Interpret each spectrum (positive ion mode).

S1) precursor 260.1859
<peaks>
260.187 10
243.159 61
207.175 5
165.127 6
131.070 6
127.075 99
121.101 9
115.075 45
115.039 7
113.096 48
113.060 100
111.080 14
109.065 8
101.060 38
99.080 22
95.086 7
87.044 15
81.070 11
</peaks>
The ion is C13H26NO4+. Retention 8.4 min.
Peak assignments: 260.187: C13H26NO4+ precursor; 243.159: C13H23O4+; 165.127: C11H17O+; 131.070: C6H11O3+; 127.075: C7H11O2+; 115.075: C6H11O2+; 115.039: C5H7O3+; 113.096: C7H13O+; 113.060: C6H9O2+; 111.080: C7H11O+; 109.065: C7H9O+; 101.060: C5H9O2+; 99.080: C6H11O+; 95.086: C7H11+; 87.044: C4H7O2+; 81.070: C6H9+

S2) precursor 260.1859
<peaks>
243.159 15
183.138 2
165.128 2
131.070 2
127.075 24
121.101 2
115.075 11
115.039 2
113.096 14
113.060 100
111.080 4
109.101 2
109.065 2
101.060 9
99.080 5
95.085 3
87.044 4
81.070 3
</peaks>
The ion is C13H26NO4+. Retention 8.5 min.
Peak assignments: 243.159: C13H23O4+; 127.075: C7H11O2+; 115.075: C6H11O2+; 113.096: C7H13O+; 113.060: C6H9O2+; 101.060: C5H9O2+; 99.080: C6H11O+

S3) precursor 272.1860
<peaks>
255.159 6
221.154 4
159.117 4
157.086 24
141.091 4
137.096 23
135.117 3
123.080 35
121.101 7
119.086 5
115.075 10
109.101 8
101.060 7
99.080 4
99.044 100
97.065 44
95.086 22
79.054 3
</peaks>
The ion is C14H26NO4+. Retention 8.3 min.
Peak assignments: 255.159: C14H23O4+; 159.117: C12H15+; 157.086: C8H13O3+; 141.091: C8H13O2+; 137.096: C9H13O+; 119.086: C9H11+; 115.075: C6H11O2+; 109.101: C8H13+; 101.060: C5H9O2+; 99.080: C6H11O+; 99.044: C5H7O2+; 97.065: C6H9O+; 95.086: C7H11+

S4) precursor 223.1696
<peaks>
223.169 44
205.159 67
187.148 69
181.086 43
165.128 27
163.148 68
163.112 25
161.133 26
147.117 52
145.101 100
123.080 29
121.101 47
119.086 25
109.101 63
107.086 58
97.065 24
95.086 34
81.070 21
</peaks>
The ion is C14H23O2+. Retention 8.4 min.
Peak assignments: 223.169: C14H23O2+ precursor; 205.159: C14H21O+; 187.148: C14H19+; 165.128: C11H17O+; 163.148: C12H19+; 163.112: C11H15O+; 161.133: C12H17+; 147.117: C11H15+; 145.101: C11H13+; 119.086: C9H11+; 109.101: C8H13+; 107.086: C8H11+; 97.065: C6H9O+; 95.086: C7H11+; 81.070: C6H9+

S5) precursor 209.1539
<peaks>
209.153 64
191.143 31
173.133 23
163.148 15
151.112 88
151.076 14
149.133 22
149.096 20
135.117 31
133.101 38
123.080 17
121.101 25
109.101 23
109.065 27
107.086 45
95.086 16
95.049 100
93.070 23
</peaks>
The ion is C13H21O2+. Retention 8.4 min.
Peak assignments: 209.153: C13H21O2+ precursor; 191.143: C13H19O+; 173.133: C13H17+; 163.148: C12H19+; 151.112: C10H15O+; 151.076: C9H11O2+; 149.133: C11H17+; 149.096: C10H13O+; 135.117: C10H15+; 133.101: C10H13+; 109.101: C8H13+; 109.065: C7H9O+; 107.086: C8H11+; 95.086: C7H11+; 95.049: C6H7O+; 93.070: C7H9+

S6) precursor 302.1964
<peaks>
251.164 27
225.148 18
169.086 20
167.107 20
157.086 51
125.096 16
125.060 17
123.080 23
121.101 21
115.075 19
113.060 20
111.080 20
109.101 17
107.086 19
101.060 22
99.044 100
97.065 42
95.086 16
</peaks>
The ion is C15H28NO5+. Retention 8.5 min.
Peak assignments: 225.148: C13H21O3+; 169.086: C9H13O3+; 167.107: C10H15O2+; 157.086: C8H13O3+; 125.096: C8H13O+; 125.060: C7H9O2+; 115.075: C6H11O2+; 113.060: C6H9O2+; 111.080: C7H11O+; 109.101: C8H13+; 107.086: C8H11+; 101.060: C5H9O2+; 99.044: C5H7O2+; 97.065: C6H9O+; 95.086: C7H11+

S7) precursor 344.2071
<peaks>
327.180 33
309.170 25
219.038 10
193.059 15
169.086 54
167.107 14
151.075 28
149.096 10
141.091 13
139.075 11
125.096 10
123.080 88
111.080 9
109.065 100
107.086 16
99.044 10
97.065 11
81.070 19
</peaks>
Ion C17H30NO6+, likely [M+NH4]+ of C17H26O6; structure open. Retention 8.4 min.
Peak assignments: 327.180: C17H27O6+; 309.170: C17H25O5+; 169.086: C9H13O3+; 167.107: C10H15O2+; 151.075: C9H11O2+; 149.096: C10H13O+; 141.091: C8H13O2+; 139.075: C8H11O2+; 125.096: C8H13O+; 111.080: C7H11O+; 109.065: C7H9O+; 107.086: C8H11+; 99.044: C5H7O2+; 97.065: C6H9O+; 81.070: C6H9+

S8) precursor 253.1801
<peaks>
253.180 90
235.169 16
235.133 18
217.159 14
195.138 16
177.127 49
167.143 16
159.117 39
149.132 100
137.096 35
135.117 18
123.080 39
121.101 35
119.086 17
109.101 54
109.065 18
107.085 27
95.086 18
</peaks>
Ion C15H25O3+, likely [M+H]+ of C15H24O3; structure open. Retention 8.5 min.
Peak assignments: 253.180: C15H25O3+ precursor; 235.169: C15H23O2+; 217.159: C15H21O+; 195.138: C12H19O2+; 177.127: C12H17O+; 167.143: C11H19O+; 159.117: C12H15+; 149.132: C11H17+; 137.096: C9H13O+; 135.117: C10H15+; 119.086: C9H11+; 109.101: C8H13+; 109.065: C7H9O+; 107.085: C8H11+; 95.086: C7H11+

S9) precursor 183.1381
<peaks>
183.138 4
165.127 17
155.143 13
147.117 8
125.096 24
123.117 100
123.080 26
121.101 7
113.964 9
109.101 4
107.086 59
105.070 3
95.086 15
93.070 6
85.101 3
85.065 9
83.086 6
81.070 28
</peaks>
The ion is C11H19O2+. Retention 8.5 min.
Peak assignments: 183.138: C11H19O2+ precursor; 165.127: C11H17O+; 155.143: C10H19O+; 147.117: C11H15+; 125.096: C8H13O+; 123.117: C9H15+; 109.101: C8H13+; 107.086: C8H11+; 95.086: C7H11+; 93.070: C7H9+; 85.065: C5H9O+; 83.086: C6H11+; 81.070: C6H9+

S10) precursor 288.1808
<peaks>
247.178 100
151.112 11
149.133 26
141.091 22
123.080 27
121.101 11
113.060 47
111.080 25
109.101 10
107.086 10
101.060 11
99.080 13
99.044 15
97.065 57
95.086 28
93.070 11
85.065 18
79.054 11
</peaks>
The ion is C14H26NO5+. Retention 8.5 min.
Peak assignments: 151.112: C10H15O+; 149.133: C11H17+; 141.091: C8H13O2+; 113.060: C6H9O2+; 111.080: C7H11O+; 109.101: C8H13+; 107.086: C8H11+; 101.060: C5H9O2+; 99.080: C6H11O+; 99.044: C5H7O2+; 97.065: C6H9O+; 95.086: C7H11+; 93.070: C7H9+; 85.065: C5H9O+; 79.054: C6H7+

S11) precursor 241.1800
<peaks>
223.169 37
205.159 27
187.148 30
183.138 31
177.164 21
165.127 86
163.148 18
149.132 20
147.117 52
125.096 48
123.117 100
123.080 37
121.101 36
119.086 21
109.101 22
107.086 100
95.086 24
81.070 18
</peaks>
Ion C14H25O3+, likely [M+H]+ of C14H24O3; structure open. Retention 8.5 min.
Peak assignments: 223.169: C14H23O2+; 205.159: C14H21O+; 187.148: C14H19+; 183.138: C11H19O2+; 177.164: C13H21+; 165.127: C11H17O+; 163.148: C12H19+; 149.132: C11H17+; 147.117: C11H15+; 125.096: C8H13O+; 123.117: C9H15+; 119.086: C9H11+; 109.101: C8H13+; 107.086: C8H11+; 95.086: C7H11+; 81.070: C6H9+

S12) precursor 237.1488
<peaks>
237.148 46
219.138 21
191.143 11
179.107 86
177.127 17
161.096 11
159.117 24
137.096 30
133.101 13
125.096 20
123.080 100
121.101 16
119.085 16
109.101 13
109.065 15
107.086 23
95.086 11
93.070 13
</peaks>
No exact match. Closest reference: Dihydroartemisinin, CC1CCC2C(C)C(O)OC3OC4(C)CCC1C32OO4 ([M+H-2H2O]+ 249.1485), shifted by -12.0000 (-C). That gives C14H21O3+. The link is tentative. Retention 8.5 min.
Peak assignments: 237.148: C14H21O3+ precursor; 219.138: C14H19O2+; 191.143: C13H19O+; 179.107: C11H15O2+; 177.127: C12H17O+; 161.096: C11H13O+; 159.117: C12H15+; 137.096: C9H13O+; 133.101: C10H13+; 119.085: C9H11+; 109.101: C8H13+; 109.065: C7H9O+; 107.086: C8H11+; 95.086: C7H11+; 93.070: C7H9+

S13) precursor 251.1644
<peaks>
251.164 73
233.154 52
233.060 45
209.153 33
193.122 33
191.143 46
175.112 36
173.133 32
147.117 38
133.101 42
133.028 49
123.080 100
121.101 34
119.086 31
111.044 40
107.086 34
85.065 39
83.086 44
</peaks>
The ion is C15H23O3+. Retention 8.5 min.
Peak assignments: 251.164: C15H23O3+ precursor; 233.154: C15H21O2+; 209.153: C13H21O2+; 193.122: C12H17O2+; 191.143: C13H19O+; 175.112: C12H15O+; 173.133: C13H17+; 147.117: C11H15+; 133.101: C10H13+; 133.028: C8H5O2+; 119.086: C9H11+; 111.044: C6H7O2+; 107.086: C8H11+; 85.065: C5H9O+; 83.086: C6H11+

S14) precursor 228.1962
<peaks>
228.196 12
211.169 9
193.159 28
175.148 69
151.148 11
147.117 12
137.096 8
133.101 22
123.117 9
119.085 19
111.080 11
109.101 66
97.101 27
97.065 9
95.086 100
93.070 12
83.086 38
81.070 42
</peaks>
The ion is C13H26NO2+. Retention 8.3 min.
Peak assignments: 228.196: C13H26NO2+ precursor; 211.169: C13H23O2+; 193.159: C13H21O+; 175.148: C13H19+; 151.148: C11H19+; 147.117: C11H15+; 133.101: C10H13+; 123.117: C9H15+; 119.085: C9H11+; 111.080: C7H11O+; 109.101: C8H13+; 97.101: C7H13+; 97.065: C6H9O+; 95.086: C7H11+; 93.070: C7H9+; 83.086: C6H11+; 81.070: C6H9+

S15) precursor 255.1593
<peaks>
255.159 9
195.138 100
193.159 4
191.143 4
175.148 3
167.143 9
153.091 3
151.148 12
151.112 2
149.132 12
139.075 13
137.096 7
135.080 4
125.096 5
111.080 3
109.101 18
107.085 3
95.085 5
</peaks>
The ion is C14H23O4+. Retention 8.5 min.
Peak assignments: 255.159: C14H23O4+ precursor; 195.138: C12H19O2+; 191.143: C13H19O+; 167.143: C11H19O+; 151.148: C11H19+; 149.132: C11H17+; 139.075: C8H11O2+; 137.096: C9H13O+; 125.096: C8H13O+; 109.101: C8H13+; 95.085: C7H11+

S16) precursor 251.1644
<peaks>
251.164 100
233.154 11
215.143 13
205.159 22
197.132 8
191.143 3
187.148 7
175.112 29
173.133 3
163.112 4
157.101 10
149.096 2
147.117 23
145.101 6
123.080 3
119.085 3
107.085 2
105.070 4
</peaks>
Ion C15H23O3+, likely [M+H]+ of C15H22O3; structure open. Retention 8.4 min.
Peak assignments: 251.164: C15H23O3+ precursor; 233.154: C15H21O2+; 215.143: C15H19O+; 205.159: C14H21O+; 197.132: C15H17+; 191.143: C13H19O+; 187.148: C14H19+; 175.112: C12H15O+; 173.133: C13H17+; 163.112: C11H15O+; 157.101: C12H13+; 149.096: C10H13O+; 147.117: C11H15+; 145.101: C11H13+; 119.085: C9H11+; 107.085: C8H11+; 105.070: C8H9+

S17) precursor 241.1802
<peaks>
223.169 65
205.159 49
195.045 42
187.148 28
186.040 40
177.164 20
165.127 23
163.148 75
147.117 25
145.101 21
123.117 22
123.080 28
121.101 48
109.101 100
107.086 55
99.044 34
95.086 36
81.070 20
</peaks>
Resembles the [M+H]+ spectrum of 7-methylidene-10-oxo-4-propan-2-ylundec-5-enoic acid (C=C(C=CC(CCC(=O)O)C(C)C)CCC(C)=O, m/z 253.1798); the precursor differs by -C. That gives C14H24O3 ([M+H]+). The formula is firmer than the structure. Retention 8.4 min.
Peak assignments: 223.169: C14H23O2+; 205.159: C14H21O+; 187.148: C14H19+; 177.164: C13H21+; 165.127: C11H17O+; 163.148: C12H19+; 147.117: C11H15+; 145.101: C11H13+; 123.117: C9H15+; 109.101: C8H13+; 107.086: C8H11+; 99.044: C5H7O2+; 95.086: C7H11+; 81.070: C6H9+

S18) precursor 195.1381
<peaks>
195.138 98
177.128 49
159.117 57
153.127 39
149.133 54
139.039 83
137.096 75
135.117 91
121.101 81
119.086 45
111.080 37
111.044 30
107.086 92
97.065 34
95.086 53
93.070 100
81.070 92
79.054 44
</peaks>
The ion is C12H19O2+. Retention 8.3 min.
Peak assignments: 195.138: C12H19O2+ precursor; 177.128: C12H17O+; 159.117: C12H15+; 153.127: C10H17O+; 149.133: C11H17+; 137.096: C9H13O+; 135.117: C10H15+; 119.086: C9H11+; 111.080: C7H11O+; 111.044: C6H7O2+; 107.086: C8H11+; 97.065: C6H9O+; 95.086: C7H11+; 93.070: C7H9+; 81.070: C6H9+; 79.054: C6H7+

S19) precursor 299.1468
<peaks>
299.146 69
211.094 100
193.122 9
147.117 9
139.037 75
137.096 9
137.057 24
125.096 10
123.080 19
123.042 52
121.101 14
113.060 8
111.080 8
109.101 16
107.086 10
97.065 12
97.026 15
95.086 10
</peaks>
Ion C13H24NaO6+, likely [M+Na]+ of C13H24O6; structure open. This ion alone may not settle the call. Retention 8.6 min.
Peak assignments: 299.146: C13H24NaO6+ precursor; 211.094: C9H16NaO4+; 193.122: C12H17O2+; 147.117: C11H15+; 139.037: C5H8NaO3+; 137.096: C9H13O+; 137.057: C6H10NaO2+; 125.096: C8H13O+; 123.042: C5H8NaO2+; 113.060: C6H9O2+; 111.080: C7H11O+; 109.101: C8H13+; 107.086: C8H11+; 97.065: C6H9O+; 97.026: C3H6NaO2+; 95.086: C7H11+

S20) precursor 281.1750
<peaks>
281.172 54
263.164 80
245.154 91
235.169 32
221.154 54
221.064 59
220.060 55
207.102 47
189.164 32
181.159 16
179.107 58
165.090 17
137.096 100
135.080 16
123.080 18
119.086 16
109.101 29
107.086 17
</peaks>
The ion is C16H25O4+. Retention 8.4 min.
Peak assignments: 281.172: C16H25O4+ precursor; 263.164: C16H23O3+; 245.154: C16H21O2+; 235.169: C15H23O2+; 221.154: C14H21O2+; 207.102: C12H15O3+; 189.164: C14H21+; 181.159: C12H21O+; 179.107: C11H15O2+; 165.090: C10H13O2+; 137.096: C9H13O+; 135.080: C9H11O+; 119.086: C9H11+; 109.101: C8H13+; 107.086: C8H11+

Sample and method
Source given for the study: environmental samples
Instrument: Q Exactive
Preparation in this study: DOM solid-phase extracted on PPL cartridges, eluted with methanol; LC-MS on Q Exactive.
Sample metadata: extract: PPL solid-phase extraction, methanol; material: seawater dissolved organic matter (PPL extract); setting: water depth 900 m
Study: DOM - Patagonia Fjord
Accession: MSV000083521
